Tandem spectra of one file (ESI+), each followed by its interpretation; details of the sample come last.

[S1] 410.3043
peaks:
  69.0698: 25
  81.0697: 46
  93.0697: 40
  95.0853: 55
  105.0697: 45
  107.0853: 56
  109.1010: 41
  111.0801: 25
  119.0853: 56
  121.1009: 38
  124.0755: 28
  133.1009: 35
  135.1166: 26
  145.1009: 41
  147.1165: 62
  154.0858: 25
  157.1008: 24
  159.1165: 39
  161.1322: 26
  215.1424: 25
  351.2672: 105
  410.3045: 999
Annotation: Main product ions: 351.2672 C25H35O+, 147.1165 C11H15+, 119.0853 C9H11+. Ion formula C27H40NO2+; adduct and structure open. Confidence 0.93. It comes off at 342 s.

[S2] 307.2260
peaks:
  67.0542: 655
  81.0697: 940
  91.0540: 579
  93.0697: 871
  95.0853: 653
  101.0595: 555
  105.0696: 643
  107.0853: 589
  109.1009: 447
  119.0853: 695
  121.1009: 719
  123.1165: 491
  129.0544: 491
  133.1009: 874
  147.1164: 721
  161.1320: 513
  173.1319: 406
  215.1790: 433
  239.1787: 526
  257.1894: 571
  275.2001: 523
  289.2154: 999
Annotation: Main product ions: 289.2154 C19H29O2+, 81.0697 C6H9+. Ion formula C19H31O3+; adduct and structure open. Confidence 1.00. It comes off at 344 s.

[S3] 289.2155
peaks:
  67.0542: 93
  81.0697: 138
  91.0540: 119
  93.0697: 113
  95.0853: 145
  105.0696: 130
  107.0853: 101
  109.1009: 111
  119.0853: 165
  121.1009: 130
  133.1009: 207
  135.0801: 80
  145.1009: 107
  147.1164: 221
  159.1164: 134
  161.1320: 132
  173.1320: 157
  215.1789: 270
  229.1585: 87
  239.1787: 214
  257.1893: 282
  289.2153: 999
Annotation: Peaks explained: 257.1893 C18H25O+, 215.1789 C16H23+. Ion formula C19H29O2+; adduct and structure open. Confidence 1.00. Co-elutes with S2, which gives this ion as a fragment: possibly formed in the source. It comes off at 344 s.

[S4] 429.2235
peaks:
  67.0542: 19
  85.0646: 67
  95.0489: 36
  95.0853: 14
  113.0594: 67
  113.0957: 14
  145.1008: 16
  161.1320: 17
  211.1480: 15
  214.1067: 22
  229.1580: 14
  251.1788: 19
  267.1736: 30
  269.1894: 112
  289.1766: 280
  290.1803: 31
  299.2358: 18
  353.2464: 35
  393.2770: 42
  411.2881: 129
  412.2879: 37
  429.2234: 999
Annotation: Assigned ions: 289.1766 C16H26NaO3+, 269.1894 C19H25O+, 267.1736 C19H23O+, 113.0594 C6H9O2+, 95.0489 C6H7O+, 85.0646 C5H9O+. Likely formula C23H34O6 ([M+Na]+, ion C23H34NaO6+). Confidence 0.97. It comes off at 344 s.

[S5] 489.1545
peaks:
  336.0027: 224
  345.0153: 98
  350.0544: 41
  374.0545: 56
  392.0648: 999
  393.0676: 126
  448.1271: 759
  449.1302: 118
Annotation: Unassigned. It comes off at 345 s.

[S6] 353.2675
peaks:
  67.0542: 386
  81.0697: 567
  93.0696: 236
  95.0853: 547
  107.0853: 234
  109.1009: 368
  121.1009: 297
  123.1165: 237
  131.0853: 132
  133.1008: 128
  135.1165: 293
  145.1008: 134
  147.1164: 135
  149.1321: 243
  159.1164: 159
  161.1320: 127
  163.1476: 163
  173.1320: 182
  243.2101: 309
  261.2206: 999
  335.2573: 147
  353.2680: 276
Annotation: Fragments: 261.2206 C18H29O+, 95.0853 C7H11+, 81.0697 C6H9+. Ion formula C21H37O4+; adduct and structure open. Likely class: Fatty Acyls. Confidence 1.00. It comes off at 345 s.

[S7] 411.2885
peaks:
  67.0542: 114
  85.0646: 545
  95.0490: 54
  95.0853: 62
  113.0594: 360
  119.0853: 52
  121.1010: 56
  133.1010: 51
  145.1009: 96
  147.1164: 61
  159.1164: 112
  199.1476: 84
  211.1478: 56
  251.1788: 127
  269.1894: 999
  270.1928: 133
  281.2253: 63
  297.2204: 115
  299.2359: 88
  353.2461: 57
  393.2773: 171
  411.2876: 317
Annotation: Fragment formulas: 393.2773 C27H37O2+, 269.1894 C19H25O+, 113.0594 C6H9O2+, 85.0646 C5H9O+. Ion formula C27H39O3+; adduct and structure open. Likely class: Steroids and steroid derivatives. Confidence 1.00. It comes off at 345 s.

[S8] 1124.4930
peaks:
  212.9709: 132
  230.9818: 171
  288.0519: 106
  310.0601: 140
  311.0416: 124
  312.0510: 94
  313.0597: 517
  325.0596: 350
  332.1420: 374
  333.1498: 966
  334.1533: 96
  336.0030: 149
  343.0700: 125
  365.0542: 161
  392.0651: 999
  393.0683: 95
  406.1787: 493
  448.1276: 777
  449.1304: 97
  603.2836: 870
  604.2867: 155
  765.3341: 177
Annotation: Not annotated. It comes off at 347 s.

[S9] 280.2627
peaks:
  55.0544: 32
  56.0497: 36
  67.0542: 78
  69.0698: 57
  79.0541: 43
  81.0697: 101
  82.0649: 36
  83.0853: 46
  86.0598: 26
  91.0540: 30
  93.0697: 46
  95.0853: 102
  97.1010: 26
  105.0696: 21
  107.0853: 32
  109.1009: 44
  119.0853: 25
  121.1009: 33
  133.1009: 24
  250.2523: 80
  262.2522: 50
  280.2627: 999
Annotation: Fragments: 95.0853 C7H11+, 81.0697 C6H9+. Ion formula C18H34NO+; adduct and structure open. Confidence 0.99. It comes off at 347 s.

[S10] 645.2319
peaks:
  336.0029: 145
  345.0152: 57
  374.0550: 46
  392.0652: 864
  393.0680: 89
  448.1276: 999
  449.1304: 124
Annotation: Unknown. It comes off at 348 s.

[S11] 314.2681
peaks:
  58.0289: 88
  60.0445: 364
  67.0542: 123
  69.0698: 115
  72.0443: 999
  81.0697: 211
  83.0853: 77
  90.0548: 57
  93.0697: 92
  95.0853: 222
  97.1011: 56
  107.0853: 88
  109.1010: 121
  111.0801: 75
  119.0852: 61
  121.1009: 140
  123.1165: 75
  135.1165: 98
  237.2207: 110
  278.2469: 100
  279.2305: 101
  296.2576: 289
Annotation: Assigned ions: 296.2576 C18H34NO2+, 72.0443 C3H6NO+, 60.0445 C2H6NO+. Ion formula C18H36NO3+; adduct and structure open. Confidence 0.99. It comes off at 348 s.

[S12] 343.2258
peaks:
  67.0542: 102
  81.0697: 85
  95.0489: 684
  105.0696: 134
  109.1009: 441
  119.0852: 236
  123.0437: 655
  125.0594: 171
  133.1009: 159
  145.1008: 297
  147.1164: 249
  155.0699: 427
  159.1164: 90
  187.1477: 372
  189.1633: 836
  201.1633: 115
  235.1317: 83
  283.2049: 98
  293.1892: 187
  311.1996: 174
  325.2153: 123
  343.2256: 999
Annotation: Fragment formulas: 189.1633 C14H21+, 123.0437 C7H7O2+, 109.1009 C8H13+, 95.0489 C6H7O+. Ion formula C22H31O3+; adduct and structure open. Likely class: Prenol lipids. Confidence 1.00. It comes off at 348 s.

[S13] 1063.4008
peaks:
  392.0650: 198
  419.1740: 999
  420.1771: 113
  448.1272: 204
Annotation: Unknown. It comes off at 348 s.

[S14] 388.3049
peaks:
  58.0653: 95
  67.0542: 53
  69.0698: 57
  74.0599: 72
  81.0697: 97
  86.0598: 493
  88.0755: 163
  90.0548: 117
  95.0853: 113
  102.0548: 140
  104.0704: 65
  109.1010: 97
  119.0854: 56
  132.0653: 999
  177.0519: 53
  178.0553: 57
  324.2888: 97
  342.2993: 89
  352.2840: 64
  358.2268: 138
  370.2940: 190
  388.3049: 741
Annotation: Peaks explained: 370.2940 C21H40NO4+, 132.0653 C5H10NO3+, 88.0755 C4H10NO+, 86.0598 C4H8NO+. Likely formula C21H41NO5 ([M+H]+, ion C21H42NO5+). Confidence 0.82. It comes off at 350 s.

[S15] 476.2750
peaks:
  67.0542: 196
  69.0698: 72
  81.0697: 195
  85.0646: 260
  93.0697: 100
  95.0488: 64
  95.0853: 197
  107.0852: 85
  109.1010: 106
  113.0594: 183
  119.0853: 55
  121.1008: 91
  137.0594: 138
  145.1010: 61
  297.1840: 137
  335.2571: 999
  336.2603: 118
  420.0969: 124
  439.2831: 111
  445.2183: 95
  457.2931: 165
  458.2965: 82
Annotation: Fragment formulas: 335.2571 C21H35O3+, 85.0646 C5H9O+. Lipid: LPE 18:3 (C23H42NO7P, [M+H]+). The chain is known only by its carbons and double bonds. It comes off at 350 s.

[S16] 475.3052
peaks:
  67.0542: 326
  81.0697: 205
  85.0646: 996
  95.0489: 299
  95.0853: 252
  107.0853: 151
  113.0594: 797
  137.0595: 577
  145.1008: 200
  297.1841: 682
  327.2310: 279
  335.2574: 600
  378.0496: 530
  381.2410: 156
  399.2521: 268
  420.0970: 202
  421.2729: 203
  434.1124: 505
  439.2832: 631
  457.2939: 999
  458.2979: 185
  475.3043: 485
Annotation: Fragments: 457.2939 C28H41O5+, 439.2832 C28H39O4+, 335.2574 C21H35O3+, 297.1841 C20H25O2+, 113.0594 C6H9O2+, 85.0646 C5H9O+. Ion formula C28H43O6+; adduct and structure open. Confidence 0.99. It comes off at 352 s.

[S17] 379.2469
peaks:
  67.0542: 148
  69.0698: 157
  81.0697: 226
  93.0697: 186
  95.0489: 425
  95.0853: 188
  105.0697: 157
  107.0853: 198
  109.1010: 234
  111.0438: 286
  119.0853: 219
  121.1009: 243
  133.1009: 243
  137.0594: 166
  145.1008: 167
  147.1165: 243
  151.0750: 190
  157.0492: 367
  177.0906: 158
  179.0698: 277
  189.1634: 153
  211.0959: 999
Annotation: Assigned ions: 211.0959 C11H15O4+, 179.0698 C10H11O3+, 157.0492 C7H9O4+, 133.1009 C10H13+, 111.0438 C6H7O2+, 95.0489 C6H7O+. Ion formula C22H35O5+; adduct and structure open. Confidence 1.00. It comes off at 352 s.

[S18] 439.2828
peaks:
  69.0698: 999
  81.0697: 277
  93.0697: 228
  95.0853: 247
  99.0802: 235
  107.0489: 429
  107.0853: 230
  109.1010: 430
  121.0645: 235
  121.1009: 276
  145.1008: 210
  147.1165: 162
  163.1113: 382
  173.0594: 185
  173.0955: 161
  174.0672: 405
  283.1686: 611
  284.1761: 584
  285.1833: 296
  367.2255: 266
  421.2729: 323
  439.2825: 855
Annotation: Fragments: 283.1686 C19H23O2+, 69.0698 C5H9+. Ion formula C28H39O4+; adduct and structure open. Confidence 0.99. It comes off at 354 s.

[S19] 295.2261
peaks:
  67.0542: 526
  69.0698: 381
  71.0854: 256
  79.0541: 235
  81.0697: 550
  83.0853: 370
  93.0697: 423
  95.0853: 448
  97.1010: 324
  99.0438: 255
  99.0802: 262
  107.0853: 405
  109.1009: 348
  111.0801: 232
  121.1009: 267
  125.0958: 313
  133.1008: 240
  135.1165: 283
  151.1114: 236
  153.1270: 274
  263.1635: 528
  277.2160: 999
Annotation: Peaks explained: 277.2160 C18H29O2+, 81.0697 C6H9+. Ion formula C18H31O3+; adduct and structure open. Confidence 1.00. It comes off at 355 s.

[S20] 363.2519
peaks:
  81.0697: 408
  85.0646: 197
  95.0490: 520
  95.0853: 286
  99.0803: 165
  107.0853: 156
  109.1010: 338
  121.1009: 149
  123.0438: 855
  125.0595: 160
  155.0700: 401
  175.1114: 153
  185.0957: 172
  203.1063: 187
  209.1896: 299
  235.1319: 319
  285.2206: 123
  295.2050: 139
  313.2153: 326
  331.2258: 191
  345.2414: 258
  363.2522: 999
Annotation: Main product ions: 123.0438 C7H7O2+, 95.0490 C6H7O+, 81.0697 C6H9+. Ion formula C22H35O4+; adduct and structure open. Likely class: Prenol lipids. Confidence 1.00. It comes off at 356 s.

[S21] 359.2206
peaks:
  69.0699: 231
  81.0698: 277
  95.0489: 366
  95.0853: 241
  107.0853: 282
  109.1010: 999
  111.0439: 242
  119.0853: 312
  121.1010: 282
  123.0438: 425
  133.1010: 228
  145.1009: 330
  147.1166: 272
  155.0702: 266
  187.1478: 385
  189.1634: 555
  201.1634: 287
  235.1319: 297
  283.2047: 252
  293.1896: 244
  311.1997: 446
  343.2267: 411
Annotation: Ion formula C22H31O4+; adduct and structure open. Likely class: Prenol lipids. Confidence 0.98. It comes off at 356 s.

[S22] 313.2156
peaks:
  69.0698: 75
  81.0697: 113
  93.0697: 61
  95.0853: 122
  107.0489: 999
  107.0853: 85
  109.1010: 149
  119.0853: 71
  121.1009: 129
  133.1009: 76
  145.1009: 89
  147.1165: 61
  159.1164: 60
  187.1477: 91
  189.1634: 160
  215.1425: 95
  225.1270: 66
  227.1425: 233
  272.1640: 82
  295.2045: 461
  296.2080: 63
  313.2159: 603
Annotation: Peaks explained: 295.2045 C21H27O+, 227.1425 C16H19O+, 107.0489 C7H7O+. Ion formula C21H29O2+; adduct and structure open. Confidence 1.00. Co-elutes with S20, which gives this ion as a fragment: possibly formed in the source. It comes off at 356 s.

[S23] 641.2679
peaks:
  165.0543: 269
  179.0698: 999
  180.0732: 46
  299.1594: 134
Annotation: Not annotated. It comes off at 357 s.

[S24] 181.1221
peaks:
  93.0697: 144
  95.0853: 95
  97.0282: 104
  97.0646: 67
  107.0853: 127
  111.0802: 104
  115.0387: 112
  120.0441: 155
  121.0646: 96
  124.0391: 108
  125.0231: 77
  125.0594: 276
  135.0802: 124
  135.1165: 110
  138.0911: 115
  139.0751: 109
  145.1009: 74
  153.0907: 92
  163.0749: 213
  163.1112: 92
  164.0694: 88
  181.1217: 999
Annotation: Assigned ions: 125.0594 C7H9O2+, 93.0697 C7H9+. Ion formula C11H17O2+; adduct and structure open. Confidence 0.99. It comes off at 359 s.
Ranked candidates: Dihydroactinidiolide, CC1(C)CCCC2(C)OC(=O)C=C12 as [M+H]+ (0.12); 2-(4-hydroxy-4-methylhexyl)-2H-furan-5-one, CCC(C)(O)CCCC1C=CC(=O)O1 as [M+H-H2O]+ (in silico) (0.05); none of these (0.83)

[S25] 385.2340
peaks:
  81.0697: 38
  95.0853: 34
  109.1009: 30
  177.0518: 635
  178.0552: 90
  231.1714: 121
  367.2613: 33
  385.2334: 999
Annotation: Fragment formulas: 231.1714 C14H24NaO+, 177.0518 C8H10NaO3+, 95.0853 C7H11+, 81.0697 C6H9+. Likely formula C22H34O4 ([M+Na]+, ion C22H34NaO4+). Likely class: Prenol lipids. Confidence 0.97. It comes off at 360 s.

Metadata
Organism: Alternaria
Mass spectrometer: Q Exactive
Material: fungal culture extract
Time: 3 weeks
Extract: ethyl acetate
Method: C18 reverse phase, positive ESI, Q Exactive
Project: Chemical and Genetic Fungal Diversity
